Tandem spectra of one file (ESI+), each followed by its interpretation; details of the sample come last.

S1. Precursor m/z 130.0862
70.065 7 <C4H8N+ (C2H4O2 lost)>
72.045 6 <C3H6NO+ (C3H6O lost)>
72.081 23 <C4H10N+ (C2H2O2 lost)>
83.060 4
84.044 65 <C4H6NO+ (C2H6O lost)>
84.081 100 <C5H10N+ (CH2O2 lost)>
114.091 50
130.086 40 <C6H12NO2+ (precursor)>
Call: The ion is C6H12NO2+. RT = 15 s

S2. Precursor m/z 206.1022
60.045 5 <C2H6NO+ (C6H10O4 lost)>
72.081 9 <C4H10N+ (C4H6O5 lost)>
74.060 11 <C3H8NO+ (C5H8O4 lost)>
84.081 100 <C5H10N+ (C3H6O5 lost)>
85.084 10
86.060 12 <C4H8NO+ (C4H8O4 lost)>
97.029 6 <C5H5O2+ (C3H11NO3 lost)>
100.076 6 <C5H10NO+ (C3H6O4 lost)>
128.071 10 <C6H10NO2+ (C2H6O3 lost)>
130.086 68 <C6H12NO2+ (C2H4O3 lost)>
131.090 8
140.071 5 <C7H10NO2+ (CH6O3 lost)>
142.086 9 <C7H12NO2+ (CH2O2 + H2O lost)>
142.123 4
146.081 6 <C6H12NO3+ (C2H4O2 lost)>
158.081 8 <C7H12NO3+ (CH4O2 lost)>
166.002 5
170.081 7 <C8H12NO3+ (2 H2O lost)>
184.012 18
188.092 24 <C8H14NO4+ (H2O lost)>
189.018 5
206.102 25 <C8H16NO5+ (precursor)>
Call: Ion C8H16NO5+, likely [M+H]+ of C8H15NO5; structure open. RT = 15 s

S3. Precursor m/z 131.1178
69.070 9 <C5H9+ (CH6N2O lost)>
72.045 10 <C3H6NO+ (C3H9N lost)>
72.081 40 <C4H10N+ (C2H5NO lost)>
84.044 10
84.081 33 <C5H10N+ (CH5NO lost)>
86.096 100 <C5H12N+ (CH3NO lost)>
114.091 84 <C6H12NO+ (NH3 lost)>
131.118 10 <C6H15N2O+ (precursor)>
Call: The ion is C6H15N2O+. Class: Carboximidic acids and derivatives. RT = 16 s.
Possible structures for C6H14N2O [M+H]+ (probability): N-acetylputrescine, CC(=O)NCCCCN: 0.18; N-(5-aminopentyl)formamide, NCCCCCNC=O: 0.04; something else: 0.78

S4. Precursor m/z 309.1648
70.065 5
81.034 13 <C5H5O+>
82.065 10 <C5H8N+>
84.081 100 <C5H10N+>
85.084 4
96.044 8 <C5H6NO+>
98.096 11 <C6H12N+>
110.060 15 <C6H8NO+ (C6H17NO6 lost)>
116.992 8
126.055 6 <C6H8NO2+ (C6H17NO5 lost)>
128.071 86 <C6H10NO2+ (C6H15NO5 lost)>
130.086 54 <C6H12NO2+ (C6H13NO5 lost)>
142.086 14
144.065 5 <C6H10NO3+ (C6H15NO4 lost)>
147.113 9 <C6H15N2O2+ (C6H10O5 lost)>
148.035 4
159.113 18 <C7H15N2O2+ (C5H10O5 lost)>
162.050 4
174.014 9
180.101 4 <C10H14NO2+ (C2H11NO5 lost)>
220.056 5
224.147 11
225.124 84 <C11H17N2O3+ (CH8O4 lost)>
226.014 14
226.127 5
255.134 6 <C12H19N2O4+ (3 H2O lost)>
264.106 5
273.144 48 <C12H21N2O5+ (2 H2O lost)>
274.036 12
291.154 30 <C12H23N2O6+ (H2O lost)>
309.165 56 <C12H25N2O7+ (precursor)>
Call: Formula C12H24N2O7, ion [M+H]+. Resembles fructosyl-lysine (NC(CCCCNCC(=O)C(O)C(O)C(O)CO)C(=O)O) but not peak for peak; possibly an isomer. Belongs to Organic acids and derivatives / Carboxylic acids and derivatives. RT = 16 s

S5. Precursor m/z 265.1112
84.081 10 <C5H10N+ (C7H7N3OS lost)>
86.096 9 <C5H12N+ (C7H5N3OS lost)>
122.071 100 <C6H8N3+ (C6H9NOS lost)>
144.048 25 <C6H10NOS+ (C6H7N3 lost)>
188.092 8
200.128 5
218.984 23
219.985 4
248.113 10
Call: The ion is C12H17N4OS+. Class: Diazines. RT = 20 s

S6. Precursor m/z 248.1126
62.060 9 <C2H8NO+ (C8H10O5 lost)>
70.065 6 <C4H8N+ (C6H10O6 lost)>
72.045 4 <C3H6NO+ (C7H12O5 lost)>
72.081 27 <C4H10N+ (C6H8O6 lost)>
74.060 17 <C3H8NO+ (C7H10O5 lost)>
84.044 15 <C4H6NO+ (C6H12O5 lost)>
84.081 14 <C5H10N+ (C5H8O6 lost)>
86.060 13 <C4H8NO+ (C6H10O5 lost)>
86.096 31 <C5H12N+ (C5H6O6 lost)>
87.044 10 <C4H7O2+ (C6H11NO4 lost)>
97.028 8 <C5H5O2+ (C5H13NO4 lost)>
98.096 7 <C6H12N+ (C4H6O6 lost)>
100.076 6 <C5H10NO+ (C5H8O5 lost)>
102.055 5 <C4H8NO2+ (C6H10O4 lost)>
104.071 38 <C4H10NO2+ (C6H8O4 lost)>
116.071 10 <C5H10NO2+ (C5H8O4 lost)>
118.086 15 <C5H12NO2+ (C5H6O4 lost)>
124.076 4 <C7H10NO+ (C3H8O5 lost)>
128.071 10 <C6H10NO2+ (C4H8O4 lost)>
130.050 8 <C5H8NO3+ (C5H10O3 lost)>
130.086 5 <C6H12NO2+ (C4H6O4 lost)>
132.102 8 <C6H14NO2+ (C4H4O4 lost)>
142.086 7 <C7H12NO2+ (C3H6O4 lost)>
144.065 5 <C6H10NO3+ (C4H8O3 lost)>
152.071 22 <C8H10NO2+ (C2H8O4 lost)>
170.081 48 <C8H12NO3+ (C2H6O3 lost)>
183.113 18
184.133 9
188.092 96 <C8H14NO4+ (C2H4O2 lost)>
200.092 7 <C9H14NO4+ (CH4O2 lost)>
206.102 6 <C8H16NO5+ (C2H2O lost)>
212.092 16 <C10H14NO4+ (2 H2O lost)>
229.118 7
230.104 10
230.139 36
248.113 100 <C10H18NO6+ (precursor)>
Call: The ion is C10H18NO6+. RT = 22 s

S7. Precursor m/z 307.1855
70.065 18 <C4H8N+>
84.081 34 <C5H10N+>
86.096 18 <C5H12N+>
116.071 5 <C5H10NO2+ (C8H17NO4 lost)>
126.091 44 <C7H12NO+ (C6H15NO5 lost)>
128.107 21 <C7H14NO+ (C6H13NO5 lost)>
130.086 9 <C6H12NO2+ (C7H15NO4 lost)>
132.102 10 <C6H14NO2+ (C7H13NO4 lost)>
145.134 9 <C7H17N2O+ (C6H10O5 lost)>
157.134 7 <C8H17N2O+ (C5H10O5 lost)>
164.107 5 <C10H14NO+ (C3H13NO5 lost)>
176.092 7 <C7H14NO4+ (C6H13NO2 lost)>
223.144 100 <C12H19N2O2+ (CH8O4 lost)>
224.148 6
235.144 6 <C13H19N2O2+ (H8O4 lost)>
253.154 15 <C13H21N2O3+ (3 H2O lost)>
271.165 11 <C13H23N2O4+ (2 H2O lost)>
289.175 18 <C13H25N2O5+ (H2O lost)>
307.187 15 <C13H27N2O6+ (precursor)>
Call: Ion C13H27N2O6+, likely [M+H]+ of C13H26N2O6; structure open. Class: Organooxygen compounds. RT = 22 s.
Possible structures for C13H26N2O6 [M+H]+ (probability): CC(=O)NCCCCCNCC(=O)C(O)C(O)C(O)CO (in silico): 0.18; CC(=O)NCCCCCNCC1(O)OC(CO)C(O)C1O (in silico): 0.03; something else: 0.79

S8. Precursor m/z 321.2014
70.065 57 <C4H8N+>
72.081 6 <C4H10N+>
84.081 25 <C5H10N+>
86.096 21 <C5H12N+>
130.050 5 <C5H8NO3+ (C9H21NO3 lost)>
132.102 15 <C6H14NO2+ (C8H15NO4 lost)>
140.107 34 <C8H14NO+ (C6H15NO5 lost)>
142.123 28 <C8H16NO+ (C6H13NO5 lost)>
150.091 8 <C9H12NO+ (C5H17NO5 lost)>
159.149 8 <C8H19N2O+ (C6H10O5 lost)>
164.107 5 <C10H14NO+ (C4H15NO5 lost)>
171.149 4 <C9H19N2O+ (C5H10O5 lost)>
191.076 4
237.160 100 <C13H21N2O2+ (CH8O4 lost)>
238.163 8
249.159 4 <C14H21N2O2+ (H8O4 lost)>
267.170 13 <C14H23N2O3+ (3 H2O lost)>
285.180 12 <C14H25N2O4+ (2 H2O lost)>
303.191 17 <C14H27N2O5+ (H2O lost)>
321.201 16 <C14H29N2O6+ (precursor)>
Call: Ion C14H29N2O6+, likely [M+H]+ of C14H28N2O6; structure open. RT = 23 s.
Possible structures for C14H28N2O6 [M+H]+ (probability): CCC(=O)NCCCCCNCC(=O)C(O)C(O)C(O)CO (in silico): 0.20; something else: 0.80

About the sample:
Sample origin: Homo sapiens
MS platform: Q Exactive
Study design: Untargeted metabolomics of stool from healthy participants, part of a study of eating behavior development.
Clinical group: healthy
Method: C18 RP-UHPLC, Q Exactive, positive mode
Material: stool
Extract: ethanol-water (9:1)
Study: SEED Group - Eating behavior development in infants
